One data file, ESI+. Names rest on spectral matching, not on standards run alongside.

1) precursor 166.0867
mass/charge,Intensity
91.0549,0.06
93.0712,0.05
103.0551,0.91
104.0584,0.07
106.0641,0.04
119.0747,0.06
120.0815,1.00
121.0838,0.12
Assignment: Putatively Phenylalanine (C9H11NO2, [M+H]+): OC(=O)C(N)Cc1ccccc1. Class: Organic acids and derivatives / Carboxylic acids and derivatives. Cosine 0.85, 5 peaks. It comes off at 0.6 min.
Fragment ions: 91.0549 C7H7+ benzyl/tropylium; 93.0712 C7H9+ (*Cc1ccccc1); 103.0551 C8H7+ (CH5NO2 lost); 120.0815 C8H10N+ phenylalanine immonium

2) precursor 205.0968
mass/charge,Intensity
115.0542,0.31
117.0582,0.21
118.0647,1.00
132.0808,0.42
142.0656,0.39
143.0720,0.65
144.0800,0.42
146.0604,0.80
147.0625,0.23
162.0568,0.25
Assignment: Formula C11H12N2O2, ion [M+H]+. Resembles Tryptophan (NC(Cc1c[nH]c2ccccc12)C(=O)O) but not peak for peak; possibly an isomer. Compound class: Organoheterocyclic compounds > Indoles and derivatives. It comes off at 1.0 min.
Fragment ions: 115.0542 C9H7+ (C2H6N2O2 lost); 118.0647 C8H8N+ (C3H5NO2 lost); 132.0808 C9H10N+ (C2H3NO2 lost); 142.0656 C10H8N+ (CH5NO2 lost); 144.0800 C10H10N+ (CH3NO2 lost); 146.0604 C9H8NO+ (C2H5NO lost)

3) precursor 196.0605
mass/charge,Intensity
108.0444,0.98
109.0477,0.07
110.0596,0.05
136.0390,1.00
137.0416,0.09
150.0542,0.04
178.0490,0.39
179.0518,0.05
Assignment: Level 3: C9H9NO4 | [M+H]+ | N-Acetyl Mesalazine or isomer | CC(=O)Nc1ccc(O)c(C(=O)O)c1. (Benzene and substituted derivatives). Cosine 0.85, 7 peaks. It comes off at 1.8 min.
Fragment ions: 108.0444 C6H6NO+ (C3H4O3 lost); 110.0596 C6H8NO+ (C3H2O3 lost); 136.0390 C7H6NO2+ (C2H4O2 lost); 150.0542 C8H8NO2+ (CH2O2 lost); 178.0490 C9H8NO3+ (H2O lost)

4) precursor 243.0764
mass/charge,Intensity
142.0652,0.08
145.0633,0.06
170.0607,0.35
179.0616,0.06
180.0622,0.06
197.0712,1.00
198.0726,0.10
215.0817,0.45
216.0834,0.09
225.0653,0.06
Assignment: C13H11N2O3+; most likely C13H10N2O3 as [M+H]+. No structure assigned. Confidence 0.96. It comes off at 2.6 min.
Fragment ions: 142.0652 C10H8N+ (C3H3NO3 lost); 145.0633 C10H9O+ (C3H2N2O2 lost); 170.0607 C11H8NO+ (C2H3NO2 lost); 179.0616 C12H7N2+ (CH2O2 + H2O lost); 197.0712 C12H9N2O+ (CH2O2 lost); 215.0817 C12H11N2O2+ (CO lost); 225.0653 C13H9N2O2+ (H2O lost)
Structure candidates for C13H10N2O3 [M+H]+, most likely first: Cc1nc(C(=O)O)cc2c1[nH]c1ccc(O)cc12 (in silico): 0.08; 5-(6-hydroxy-1H-indol-3-yl)-1H-pyrrole-2-carboxylic acid, O=C(O)c1ccc(-c2c[nH]c3cc(O)ccc23)[nH]1: 0.04; Cc1nc(C(=O)O)cc2c1[nH]c1cc(O)ccc12 (in silico): 0.03; 5-(4-hydroxy-1H-indol-3-yl)-1H-pyrrole-2-carboxylic acid, O=C(O)c1ccc(-c2c[nH]c3cccc(O)c23)[nH]1: 0.03; something else: 0.82

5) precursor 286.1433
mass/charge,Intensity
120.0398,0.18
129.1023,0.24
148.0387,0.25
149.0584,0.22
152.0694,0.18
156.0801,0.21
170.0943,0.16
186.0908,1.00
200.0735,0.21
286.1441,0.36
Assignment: Ion formula C17H20NO3+; adduct and structure open. Confidence 0.91. It comes off at 2.8 min.
Fragment ions: 148.0387 C8H6NO2+ (C9H14O lost); 149.0584 C9H9O2+ (C8H11NO lost); 152.0694 C8H10NO2+ (C9H10O lost); 156.0801 C11H10N+ (C6H10O3 lost); 186.0908 C12H12NO+ (C5H8O2 lost); 286.1441 precursor

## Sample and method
Organism or sample type: Homo sapiens
Mass spectrometer: maXis
Study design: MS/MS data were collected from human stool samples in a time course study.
Material: stool
Method: maXis instrument, MS/MS
Title: Human Stool Study from Human Stool
Keywords: Human, Time Course, Stool
